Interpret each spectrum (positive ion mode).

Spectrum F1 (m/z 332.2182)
[86.0966, 100] (C5H12N+)|[72.0811, 67] (C4H10N+)|[185.1654, 62] (C10H21N2O+)|[213.1602, 23] (C11H21N2O2+)|[186.1243, 22] (C8H16N3O2+)|[199.1813, 12] (C11H23N2O+)|[145.1340, 10] (C7H17N2O+)|[215.1392, 9] (C10H19N2O3+)|[186.1687, 7]|[84.0810, 7] (C5H10N+)|[116.0710, 6] (C5H10NO2+)|[314.2070, 6] (C15H28N3O4+ (H2O lost))|[70.0655, 6] (C4H8N+)|[125.0238, 6] (C6H5O3+)|[87.1000, 6]|[132.1022, 5] (C6H14NO2+)|[187.1278, 5]|[233.1500, 5] (C10H21N2O4+ (C5H9NO lost))
Likely formula C15H29N3O5 ([M+H]+, ion C15H30N3O5+). Estimated probability 0.97. Retention 45 s.
Candidates for C15H29N3O5 [M+H]+, with the chance of each: Leu-Val-Thr, CC(C)CC(N)C(=O)NC(C(=O)NC(C(=O)O)C(C)O)C(C)C, p=9% | Ile-Val-Thr, CCC(C)C(N)C(=O)NC(C(=O)NC(C(=O)O)C(C)O)C(C)C, p=3% | none of these, p=88%

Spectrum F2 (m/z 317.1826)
[86.0966, 100] (C5H12N+)|[158.0926, 70] (C6H12N3O2+)|[173.1288, 67] (C8H17N2O2+)|[141.0663, 57] (C6H9N2O2+)|[301.1187, 51]|[186.0877, 44] (C7H12N3O3+)|[132.1023, 38] (C6H14NO2+)|[211.0871, 34]|[159.0766, 32] (C6H11N2O3+)|[201.1240, 26] (C9H17N2O3+)|[116.0709, 26] (C5H10NO2+)|[72.0811, 22] (C4H10N+)|[187.0717, 20] (C7H11N2O4+)|[84.0810, 17] (C5H10N+)|[143.1183, 17] (C7H15N2O+)|[124.0396, 17] (C6H6NO2+)|[299.1022, 17]|[129.1026, 17] (C6H13N2O+)
Likely formula C13H24N4O5 ([M+H]+, ion C13H25N4O5+). Class: Polypeptides. Estimated probability 0.99. Retention 45 s.
Candidates for C13H24N4O5 [M+H]+, with the chance of each: Asn-Ala-Ile, CCC(C)C(NC(=O)C(C)NC(=O)C(N)CC(N)=O)C(=O)O, p=11% | Asn-Ala-Leu, CC(C)CC(NC(=O)C(C)NC(=O)C(N)CC(N)=O)C(=O)O, p=11% | none of these, p=78%

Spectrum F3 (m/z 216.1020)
[121.0651, 100] (C8H9O+ (C5H5NO lost))|[96.0445, 29] (C5H6NO+)|[216.1022, 25] (precursor)|[198.0768, 17]|[70.0655, 15] (C4H8N+)|[114.0375, 12]|[72.0811, 11]|[122.0685, 11]|[130.0502, 7]|[116.0709, 6] (C5H10NO2+)|[170.0814, 6]|[86.0966, 5]|[170.1180, 5]|[84.0809, 4]|[114.0552, 4]|[93.0700, 4]|[172.0428, 3]|[120.0809, 3]
Ion formula C13H14NO2+; adduct and structure open. Estimated probability 1.00. Retention 47 s.

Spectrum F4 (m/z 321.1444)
[160.0759, 100] (C10H10NO+)|[321.1450, 52] (precursor)|[86.0966, 48] (C5H12N+)|[84.0810, 25] (C5H10N+)|[72.0811, 24] (C4H10N+)|[70.0655, 22] (C4H8N+)|[267.1334, 21]|[130.0656, 21] (C9H8N+)|[177.1026, 18] (C10H13N2O+)|[120.0811, 17] (C8H10N+)|[81.0338, 16] (C5H5O+)|[110.0715, 16]|[116.0709, 16] (C5H10NO2+)|[161.0793, 13]|[221.1285, 12] (C12H17N2O2+)|[129.1027, 12] (C6H13N2O+)|[94.0653, 11] (C6H8N+)|[303.1343, 10] (C16H19N2O4+ (H2O lost))
Likely formula C16H20N2O5 ([M+H]+, ion C16H21N2O5+). Estimated probability 0.95. Retention 49 s.

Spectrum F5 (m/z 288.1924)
[143.1183, 100] (C7H15N2O+)|[72.0811, 54] (C4H10N+)|[171.1131, 35] (C8H15N2O2+)|[86.0966, 13] (C5H12N+)|[81.0337, 10] (C5H5O+)|[131.0820, 8] (C5H11N2O2+)|[159.0765, 7] (C6H11N2O3+)|[118.0866, 6] (C5H12NO2+)|[144.1215, 5]|[84.0810, 5] (C5H10N+)|[132.1023, 5] (C6H14NO2+)|[217.1550, 4]|[144.1022, 3]|[172.1160, 3]|[70.0655, 3]|[129.1026, 3]
Likely formula C13H25N3O4 ([M+H]+, ion C13H26N3O4+). Estimated probability 0.98. Retention 50 s.
Candidates for C13H25N3O4 [M+H]+, with the chance of each: Ala-Val-Val, CC(N)C(=O)NC(C(=O)NC(C(=O)O)C(C)C)C(C)C, p=35% | Val-Ala-Val, CC(NC(=O)C(N)C(C)C)C(=O)NC(C(=O)O)C(C)C, p=4% | none of these, p=61%

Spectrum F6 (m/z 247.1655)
[86.0966, 100] (C5H12N+)|[116.0709, 52] (C5H10NO2+)|[134.0816, 44] (C5H12NO3+)|[104.0530, 34]|[72.0811, 33] (C4H10N+)|[118.0865, 23] (C5H12NO2+)|[56.0500, 16] (C3H6N+)|[160.0758, 15]|[70.0655, 15] (C4H8N+)|[60.0449, 9] (C2H6NO+)|[224.9275, 9]|[201.1030, 9]|[84.0810, 8] (C5H10N+)|[230.0487, 8]|[229.1552, 8] (C11H21N2O3+ (H2O lost))|[121.0650, 8] (C8H9O+)|[201.1243, 7] (C9H17N2O3+ (C2H6O lost))|[88.0759, 7] (C4H10NO+)
Likely formula C11H22N2O4 ([M+H]+, ion C11H23N2O4+). Class: Carboxylic acids and derivatives. Estimated probability 0.92. Retention 51 s.

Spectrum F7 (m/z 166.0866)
[120.0811, 100] (C8H10N+ (CH2O2 lost))|[84.9599, 47]|[72.0811, 20]|[122.0967, 18] (C8H12N+ (CO2 lost))|[102.9704, 10]|[121.0844, 8]|[166.0865, 7] (precursor)|[150.0917, 7]|[125.0713, 5]|[108.0446, 5] (C6H6NO+ (C3H6O lost))|[139.1234, 4]|[126.0553, 4]|[131.0496, 4]|[120.9811, 3]|[143.9972, 3]
Ion formula C9H12NO2+; adduct and structure open. Possibly formed in the source. Estimated probability 1.00. Retention 51 s.

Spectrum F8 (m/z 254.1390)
[236.1284, 100] (C13H18NO3+ (H2O lost))|[160.0759, 60] (C10H10NO+ (C3H10O3 lost))|[105.0701, 50] (C8H9+)|[175.1234, 30]|[148.1125, 24] (C10H14N+)|[195.0659, 21] (C10H11O4+ (C3H9N lost))|[84.0810, 18] (C5H10N+)|[150.0917, 17] (C9H12NO+)|[254.1389, 14] (precursor)|[237.1328, 13]|[213.1239, 11]|[120.0812, 9] (C8H10N+)|[134.0969, 9] (C9H12N+)|[166.0866, 8] (C9H12NO2+ (C4H8O2 lost))|[130.0867, 6] (C6H12NO2+)|[140.0347, 6] (C6H6NO3+)|[158.0967, 5] (C11H12N+ (C2H8O4 lost))|[60.0449, 5] (C2H6NO+)
Likely formula C13H19NO4 ([M+H]+, ion C13H20NO4+). Estimated probability 0.88. Retention 52 s.

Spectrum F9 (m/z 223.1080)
[120.0811, 100] (C8H10N+ phenylalanine immonium)|[166.0866, 61] (C9H12NO2+ (C2H3NO lost))|[177.1026, 20] (C10H13N2O+ (CH2O2 lost))|[121.0844, 8]|[167.0899, 7]|[223.1075, 5] (precursor)
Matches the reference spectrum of Glycyl-L-phenylalanine. Formula C11H14N2O3, ion [M+H]+, structure NCC(=O)NC(Cc1ccccc1)C(=O)O. Retention 53 s.

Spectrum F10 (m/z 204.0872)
[186.0766, 100] (C8H12NO4+ (H2O lost))|[120.0811, 92]|[130.0503, 40] (C5H8NO3+ (C3H6O2 lost))|[84.0446, 39] (C4H6NO+)|[86.0966, 36] (C5H12N+)|[142.0502, 32] (C6H8NO3+ (C2H6O2 lost))|[84.0810, 30] (C5H10N+)|[126.0553, 29] (C6H8NO2+ (C2H6O3 lost))|[178.0501, 25]|[114.0553, 23] (C5H8NO2+ (C3H6O3 lost))|[132.1023, 19] (C6H14NO2+ (C2O3 lost))|[147.1133, 19]|[129.1027, 17]|[140.0710, 17] (C7H10NO2+ (CH2O2 + H2O lost))|[112.1122, 16]|[204.0875, 16] (precursor)|[60.0448, 15] (C2H6NO+)|[138.0555, 15] (C7H8NO2+ (CH6O3 lost))
Ion formula C8H14NO5+; adduct and structure open. Estimated probability 0.99. Retention 53 s.
Candidates for C8H13NO5 [M+H]+, with the chance of each: 2-(propanoylamino)pentanedioic acid, CCC(=O)NC(CCC(=O)O)C(=O)O, p=18% | none of these, p=82%

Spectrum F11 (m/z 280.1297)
[120.0811, 100] (C8H10N+)|[200.0714, 89] (C12H10NO2+ (CH8N2O2 lost))|[84.0810, 76] (C5H10N+)|[86.0966, 75] (C5H12N+)|[246.0764, 65]|[175.0871, 60] (C10H11N2O+)|[177.1027, 44] (C10H13N2O+)|[221.0923, 37] (C11H13N2O3+ (C2H5NO lost))|[87.0554, 37] (C3H7N2O+)|[150.1281, 34]|[166.0867, 31] (C9H12NO2+)|[72.0812, 23] (C4H10N+)|[136.0763, 22]|[130.0867, 22] (C6H12NO2+)|[263.1030, 21] (C13H15N2O4+ (NH3 lost))|[129.1028, 19]|[70.0656, 17] (C4H8N+)|[91.0545, 16] (C7H7+)
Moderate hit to asparaginyl-phenylalanine, C(N)(=O)CC(N)C(=O)NC(Cc1ccccc1)C(=O)O; C13H17N3O4 as [M+H]+. The formula is firmer than the structure. Retention 53 s.

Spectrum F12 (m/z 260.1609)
[86.0966, 100] (C5H12N+)|[132.1023, 73] (C6H14NO2+)|[189.1239, 41] (C8H17N2O3+ (C3H5NO lost))|[129.0662, 25] (C5H9N2O2+)|[143.1183, 23] (C7H15N2O+)|[208.0608, 18]|[84.0810, 15] (C5H10N+)|[74.0968, 15] (C4H12N+)|[84.0446, 15] (C4H6NO+)|[197.1292, 15] (C10H17N2O2+ (CH5NO2 lost))|[101.0711, 14] (C4H9N2O+)|[243.1339, 13] (C11H19N2O4+ (NH3 lost))|[72.0812, 10] (C4H10N+)|[102.0551, 8] (C4H8NO2+)|[130.0868, 8] (C6H12NO2+)|[242.1503, 8] (C11H20N3O3+ (H2O lost))|[70.0656, 8] (C4H8N+)|[81.0338, 8] (C5H5O+)
Likely formula C11H21N3O4 ([M+H]+, ion C11H22N3O4+). Estimated probability 0.97. Retention 54 s.
Candidates for C11H21N3O4 [M+H]+, with the chance of each: Ala-Gly-Ile, CCC(C)C(NC(=O)CNC(=O)C(C)N)C(=O)O, p=11% | Ala-Gly-Leu, CC(C)CC(NC(=O)CNC(=O)C(C)N)C(=O)O, p=3% | none of these, p=86%

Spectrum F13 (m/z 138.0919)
[121.0651, 100] (C8H9O+ (NH3 lost))|[138.0918, 46] (precursor)|[111.9686, 22]|[93.0701, 13] (C7H9+ (CH3NO lost))|[95.0604, 11]|[110.0603, 9] (C6H8NO+ (C2H4 lost))|[122.0684, 8]|[70.9422, 8]|[129.9794, 7]|[96.0445, 6] (C5H6NO+ (C3H6 lost))|[82.0654, 6] (C5H8N+ (C3H4O lost))|[91.0544, 6] (C7H7+ (CH5NO lost))|[116.9665, 6]|[95.0493, 6] (C6H7O+ (C2H5N lost))|[113.9641, 6]|[128.9511, 5]|[120.0447, 5]|[121.0399, 4]
Ion formula C8H12NO+; adduct and structure open. Possibly formed in the source. Estimated probability 1.00. Retention 55 s.

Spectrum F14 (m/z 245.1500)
[128.1074, 100] (C7H14NO+)|[227.1393, 75] (C11H19N2O3+ (H2O lost))|[86.0966, 70] (C5H12N+)|[185.1290, 47] (C9H17N2O2+ (C2H4O2 lost))|[72.0811, 22] (C4H10N+)|[168.1020, 15] (C9H14NO2+ (C2H7NO2 lost))|[145.1340, 12] (C7H17N2O+)|[245.1495, 10] (precursor)|[72.0447, 10] (C3H6NO+)|[84.0810, 8] (C5H10N+)|[100.0395, 8] (C4H6NO2+)|[182.0817, 8] (C9H12NO3+ (C2H9NO lost))|[228.1437, 7]|[129.1106, 7]|[70.0655, 7] (C4H8N+)|[116.0710, 7] (C5H10NO2+)|[134.0814, 7] (C5H12NO3+)|[151.0758, 6] (C9H11O2+ (C2H10N2O2 lost))
Likely formula C11H20N2O4 ([M+H]+, ion C11H21N2O4+). Class: Fatty Acyls. Estimated probability 0.98. Retention 55 s.
Candidates for C11H20N2O4 [M+H]+, with the chance of each: CC(=O)NCCCCCNC(=O)CCC(=O)O (in silico), p=22% | none of these, p=78%

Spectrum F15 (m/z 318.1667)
[86.0966, 100] (C5H12N+)|[132.1024, 58] (C6H14NO2+)|[159.0767, 51] (C6H11N2O3+)|[141.0664, 46] (C6H9N2O2+)|[187.0718, 37] (C7H11N2O4+)|[143.1183, 33] (C7H15N2O+)|[72.0812, 21] (C4H10N+)|[116.0709, 14] (C5H10NO2+)|[70.0655, 13] (C4H8N+)|[84.0810, 13] (C5H10N+)|[84.0446, 12] (C4H6NO+)|[189.1243, 10] (C8H17N2O3+)|[120.0813, 9] (C8H10N+)|[102.0554, 9] (C4H8NO2+)|[143.0823, 8] (C6H11N2O2+)|[124.0400, 8] (C6H6NO2+)|[88.0396, 8] (C3H6NO2+)|[150.0589, 8]
Likely formula C13H23N3O6 ([M+H]+, ion C13H24N3O6+). Estimated probability 0.95. Retention 56 s.
Candidates for C13H23N3O6 [M+H]+, with the chance of each: Glu-Gly-Leu, CC(C)CC(NC(=O)CNC(=O)C(N)CCC(=O)O)C(=O)O, p=16% | Glu-Gly-Ile, CCC(C)C(NC(=O)CNC(=O)C(N)CCC(=O)O)C(=O)O, p=8% | none of these, p=76%

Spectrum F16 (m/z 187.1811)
[86.0966, 100] (C5H12N+)|[187.1810, 56] (precursor)|[170.1542, 38] (C10H20NO+ (NH3 lost))|[145.1339, 15] (C7H17N2O+ (C3H6 lost))|[128.1073, 12] (C7H14NO+ (C3H9N lost))|[103.1232, 9] (C5H15N2+ (C5H8O lost))|[85.0650, 8] (C5H9O+)|[57.0704, 6] (C4H9+)|[87.0999, 6]|[114.0917, 4]|[171.1574, 4]
Likely formula C10H22N2O ([M+H]+, ion C10H23N2O+). Estimated probability 0.98. Retention 56 s.
Candidates for C10H22N2O [M+H]+, with the chance of each: C5:0 Cadaverine, CCCCC(=O)NCCCCCN (in silico), p=6% | N-(5-aminopentyl)-3-methylbutanamide, CC(C)CC(=O)NCCCCCN (in silico), p=5% | none of these, p=89%

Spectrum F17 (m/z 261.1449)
[86.0966, 100] (C5H12N+)|[132.1023, 43] (C6H14NO2+)|[84.0446, 22] (C4H6NO+)|[183.1134, 20] (C9H15N2O2+ (C2H6O3 lost))|[72.0811, 16] (C4H10N+)|[84.0810, 12] (C5H10N+)|[243.1339, 11] (C11H19N2O4+ (H2O lost))|[60.0561, 10]|[244.0972, 8]|[197.1293, 8] (C10H17N2O2+ (CH2O2 + H2O lost))|[167.0818, 7] (C8H11N2O2+ (C3H10O3 lost))|[216.0331, 7]|[118.0866, 7] (C5H12NO2+)|[261.1449, 7] (precursor)|[102.0551, 6] (C4H8NO2+)|[129.0663, 6] (C5H9N2O2+)|[130.0868, 6] (C6H12NO2+)|[198.1131, 6] (C10H16NO3+ (CH5NO2 lost))
Likely formula C11H20N2O5 ([M+H]+, ion C11H21N2O5+). Estimated probability 0.99. Retention 57 s.
Candidates for C11H20N2O5 [M+H]+, with the chance of each: gamma-Glutamylleucine, CC(C)CC(NC(=O)CCC(N)C(=O)O)C(=O)O, p=8% | gamma-Glu-Ile, CCC(C)C(NC(=O)CCC(N)C(=O)O)C(=O)O, p=6% | none of these, p=86%

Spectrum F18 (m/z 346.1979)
[72.0811, 100] (C4H10N+)|[269.1135, 99] (C12H17N2O5+ (C3H11NO lost))|[283.1291, 94] (C13H19N2O5+ (C2H9NO lost))|[86.0966, 81] (C5H12N+)|[211.1083, 73] (C10H15N2O3+)|[118.0865, 57] (C5H12NO2+)|[183.1133, 51] (C9H15N2O2+)|[201.1240, 47] (C9H17N2O3+)|[189.0875, 44] (C7H13N2O4+)|[217.0821, 42] (C8H13N2O5+)|[167.0818, 40] (C8H11N2O2+)|[84.0810, 31] (C5H10N+)|[70.0655, 28] (C4H8N+)|[126.0554, 27] (C6H8NO2+)|[132.1025, 25] (C6H14NO2+)|[171.0767, 22] (C7H11N2O3+)|[284.1326, 20]|[116.0711, 18] (C5H10NO2+)
Likely formula C15H27N3O6 ([M+H]+, ion C15H28N3O6+). Estimated probability 0.97. Retention 58 s.

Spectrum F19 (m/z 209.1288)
[209.1288, 100] (precursor)|[96.0445, 78] (C5H6NO+)|[148.1125, 41] (C10H14N+ (CH3NO2 lost))|[120.0811, 40] (C8H10N+ (C3H7NO2 lost))|[175.1235, 30]|[70.0655, 27] (C4H8N+)|[192.1028, 23] (C11H14NO2+ (NH3 lost))|[87.0442, 22] (C4H7O2+)|[164.0709, 20] (C9H10NO2+ (C2H7N lost))|[86.0966, 16] (C5H12N+)|[192.0663, 13]|[72.0813, 12] (C4H10N+)|[164.1075, 12] (C10H14NO+ (CH3NO lost))|[116.0711, 12] (C5H10NO2+ (C6H7N lost))|[166.0869, 12] (C9H12NO2+ (C2H5N lost))|[131.0861, 11] (C10H11+ (CH6N2O2 lost))|[149.0603, 11] (C9H9O2+ (C2H8N2 lost))|[107.0860, 10] (C8H11+)
Tentative composition C11H17N2O2+. Estimated probability 0.79. Retention 58 s.

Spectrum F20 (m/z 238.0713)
[142.0503, 100] (C6H8NO3+ (C5H4O2 lost))|[192.0661, 62] (C10H10NO3+ (CH2O2 lost))|[114.0553, 54] (C5H8NO2+)|[166.0865, 25] (C9H12NO2+ (C2O3 lost))|[120.0811, 22] (C8H10N+)|[84.0446, 22] (C4H6NO+)|[164.0708, 15] (C9H10NO2+ (C2H2O3 lost))|[238.0713, 8] (precursor)|[193.0695, 7]|[143.0536, 6]|[68.0498, 5] (C4H6N+)|[170.0451, 5] (C7H8NO4+ (C4H4O lost))|[81.0338, 4]|[167.0898, 3]|[121.0844, 3]|[148.0762, 3]|[89.0599, 3]|[96.0445, 3]
Ion formula C11H12NO5+; adduct and structure open. Class: Carboxylic acids and derivatives. Estimated probability 1.00. Retention 59 s.

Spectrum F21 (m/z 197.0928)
[136.0762, 100] (C8H10NO+ (CH3NO2 lost))|[134.0968, 58]|[154.0866, 32] (C8H12NO2+ (HNCO lost))|[151.0870, 24] (C8H11N2O+ (CH2O2 lost))|[197.0927, 22] (precursor)|[84.0810, 19] (C5H10N+)|[87.0442, 16] (C4H7O2+)|[180.0660, 16] (C9H10NO3+ (NH3 lost))|[140.0459, 15]|[162.0552, 15] (C9H8NO2+ (H2O + NH3 lost))|[179.0819, 11] (C9H11N2O2+ (H2O lost))|[137.0797, 9]|[138.0921, 9] (C8H12NO+ (CHNO2 lost))|[68.0500, 8] (C4H6N+)|[85.0288, 8] (C4H5O2+)|[182.0458, 8]|[137.0603, 8] (C8H9O2+ (CH4N2O lost))|[130.0870, 8] (C6H12NO2+ (C3HNO lost))
Ion formula C9H13N2O3+; adduct and structure open. Estimated probability 0.93. Retention 61 s.

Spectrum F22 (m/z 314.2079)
[314.2076, 100] (precursor)|[110.0716, 36] (C5H8N3+)|[116.0709, 33] (C5H10NO2+)|[72.0811, 33] (C4H10N+)|[70.0655, 30] (C4H8N+)|[268.2021, 25] (C14H26N3O2+ (CH2O2 lost))|[156.0771, 23] (C6H10N3O2+)|[86.0965, 18] (C5H12N+)|[171.1491, 12] (C9H19N2O+)|[84.0809, 11] (C5H10N+)|[215.1394, 9] (C10H19N2O3+ (C5H9NO lost))|[199.1448, 8] (C10H19N2O2+)|[173.1287, 8] (C8H17N2O2+)|[129.1026, 7] (C6H13N2O+)|[95.0605, 6] (C5H7N2+)|[112.0870, 5] (C5H10N3+)|[243.1605, 5] (C13H23O4+ (C2H5N3 lost))|[269.2055, 5]
Likely formula C15H27N3O4 ([M+H]+, ion C15H28N3O4+). Estimated probability 0.96. Retention 62 s.
Candidates for C15H27N3O4 [M+H]+, with the chance of each: Val-Val-Pro, CC(C)C(N)C(=O)NC(C(=O)N1CCCC1C(=O)O)C(C)C, p=16% | none of these, p=84%

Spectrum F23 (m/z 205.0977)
[188.0712, 100] (C11H10NO2+ (NH3 lost))|[146.0604, 73] (C9H8NO+ (C2H5NO lost))|[189.0745, 13]|[144.0812, 12] (C10H10N+ (CH3NO2 lost))|[159.0919, 8] (C10H11N2+ (CH2O2 lost))|[147.0637, 7]|[118.0654, 6] (C8H8N+ (C3H5NO2 lost))|[132.0813, 4] (C9H10N+ (C2H3NO2 lost))|[170.0604, 4] (C11H8NO+ (H2O + NH3 lost))
Tryptophan, C11H12N2O2, [M+H]+, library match (level 2). SMILES NC(Cc1c[nH]c2ccccc12)C(=O)O Alternative with the same formula: O=C(O)CNCc1c[nH]c2ccccc12. Retention 64 s.

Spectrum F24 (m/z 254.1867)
[254.1866, 100] (precursor)|[95.0605, 87] (C5H7N2+)|[112.0872, 76] (C5H10N3+)|[236.1760, 57] (C13H22N3O+ (H2O lost))|[236.1286, 38]|[84.0810, 29] (C5H10N+)|[134.0970, 19] (C9H12N+)|[86.0966, 19] (C5H12N+)|[105.0702, 17] (C8H9+)|[192.1027, 14]|[87.0443, 12] (C4H7O2+)|[70.0655, 11] (C4H8N+)|[209.1289, 10] (C11H17N2O2+ (C2H7N lost))|[236.0915, 10]|[192.0660, 10]|[148.1124, 10] (C10H14N+)|[237.1793, 8]|[126.0553, 8] (C6H8NO2+)
Likely formula C13H23N3O2 ([M+H]+, ion C13H24N3O2+). Estimated probability 0.90. Retention 65 s.

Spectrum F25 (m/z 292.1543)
[292.1546, 100] (precursor)|[120.0811, 23] (C8H10N+)|[128.0710, 21] (C6H10NO2+)|[70.0655, 18] (C4H8N+)|[86.0966, 18] (C5H12N+)|[274.1441, 14] (C16H20NO3+ (H2O lost))|[84.0810, 13] (C5H10N+)|[177.1026, 12]|[72.0812, 11] (C4H10N+)|[183.0809, 10] (C13H11O+)|[132.0659, 8] (C5H10NO3+)|[179.0703, 6] (C10H11O3+)|[215.1069, 6] (C14H15O2+ (C2H7NO2 lost))|[81.0336, 6] (C5H5O+)|[160.0607, 5] (C6H10NO4+)|[116.0709, 5] (C5H10NO2+)|[152.0710, 5] (C8H10NO2+)|[237.1600, 5]
Tentative composition C16H22NO4+. Estimated probability 0.63. Retention 66 s.

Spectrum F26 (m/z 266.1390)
[120.0812, 100] (C8H10N+)|[266.1387, 89] (precursor)|[166.0866, 50] (C9H12NO2+)|[101.0599, 46] (C5H9O2+)|[202.1234, 39] (C13H16NO+ (CH2O2 + H2O lost))|[55.0549, 20] (C4H7+)|[74.0605, 19] (C3H8NO+)|[220.1333, 19] (C13H18NO2+ (CH2O2 lost))|[248.1284, 14] (C14H18NO3+ (H2O lost))|[204.0661, 13] (C11H10NO3+ (C3H10O lost))|[86.0966, 11] (C5H12N+)|[121.0845, 10]|[72.0812, 10] (C4H10N+)|[83.0494, 9] (C5H7O+)|[230.0449, 9]|[84.0810, 8] (C5H10N+)|[248.0554, 8]|[129.1025, 8]
Ion formula C14H20NO4+; adduct and structure open. Estimated probability 1.00. Retention 66 s.

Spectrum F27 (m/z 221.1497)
[72.0812, 100] (C4H10N+)|[221.1494, 35] (precursor)|[120.0810, 28] (C8H10N+)|[186.1133, 26] (C9H16NO3+ (H2O + NH3 lost))|[176.0711, 23]|[84.0811, 19] (C5H10N+)|[86.0966, 17] (C5H12N+)|[90.0551, 17] (C3H8NO2+)|[70.0656, 16] (C4H8N+)|[204.1235, 16] (C9H18NO4+ (NH3 lost))|[121.0649, 14] (C8H9O+)|[204.1028, 13]|[136.0764, 12] (C8H10NO+ (CH11NO3 lost))|[175.0875, 11]|[166.0869, 11]|[205.1343, 11]|[168.1022, 11] (C9H14NO2+ (2 H2O + NH3 lost))|[148.0760, 10]
Ion formula C9H21N2O4+; adduct and structure open. Estimated probability 0.94. Retention 67 s.

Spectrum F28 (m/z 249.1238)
[232.0971, 100] (C13H14NO3+ (NH3 lost))|[158.0967, 63] (C11H12N+ (C2H5NO3 lost))|[172.0760, 47] (C11H10NO+ (C2H7NO2 lost))|[214.0867, 44] (C13H12NO2+ (H2O + NH3 lost))|[231.1131, 40] (C13H15N2O2+ (H2O lost))|[86.0966, 36] (C5H12N+)|[144.0812, 33] (C10H10N+)|[168.0811, 22] (C12H10N+ (CH7NO3 lost))|[188.0712, 20] (C11H10NO2+ (C2H7NO lost))|[233.1004, 19]|[249.1232, 18] (precursor)|[196.0764, 10] (C13H10NO+ (2 H2O + NH3 lost))|[159.1001, 8]|[130.0657, 8] (C9H8N+)|[202.0869, 8] (C12H12NO2+ (CH5NO lost))|[215.0900, 7]|[234.1494, 7]|[173.0800, 7]
Ion formula C13H17N2O3+; adduct and structure open. Estimated probability 0.94. Retention 73 s.
Candidates for C13H16N2O3 [M+H]+, with the chance of each: 2-amino-3-[2-(2-hydroxyethyl)-1H-indol-3-yl]propanoic acid, NC(Cc1c(CCO)[nH]c2ccccc12)C(=O)O, p=20% | none of these, p=80%

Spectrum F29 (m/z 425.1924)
[389.1711, 100] (C20H25N2O6+ (2 H2O lost))|[70.0655, 49] (C4H8N+)|[263.1396, 26] (C14H19N2O3+)|[390.1748, 25]|[214.1080, 25] (C10H16NO4+)|[86.0966, 22] (C5H12N+)|[81.0337, 18] (C5H5O+)|[196.0975, 17] (C10H14NO3+)|[407.1821, 17] (C20H27N2O7+ (H2O lost))|[129.1026, 17] (C6H13N2O+)|[84.0810, 14] (C5H10N+)|[120.0812, 11] (C8H10N+)|[116.0710, 10] (C5H10NO2+)|[136.0760, 9] (C8H10NO+)|[408.1856, 8]|[425.1935, 7] (precursor)|[264.1431, 7]|[110.0717, 7]
Likely formula C20H28N2O8 ([M+H]+, ion C20H29N2O8+). Class: Carboxylic acids and derivatives. Estimated probability 0.93. Retention 73 s.
Candidates for C20H28N2O8 [M+H]+, with the chance of each: O=C(O)C(Cc1ccccc1)NC(=O)C1CCCN1CC(=O)C(O)C(O)C(O)CO (in silico), p=10% | O=C(O)C(Cc1ccccc1)NC(=O)C1CCCN1CC1(O)OC(CO)C(O)C1O (in silico), p=9% | none of these, p=81%

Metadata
Organism: Homo sapiens
Instrument: Q Exactive
Preparation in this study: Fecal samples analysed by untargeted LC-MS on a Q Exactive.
Clinical group: inflammatory bowel disease
Material: feces
Data set: IBD Stool Samples Metabolomics
Tags: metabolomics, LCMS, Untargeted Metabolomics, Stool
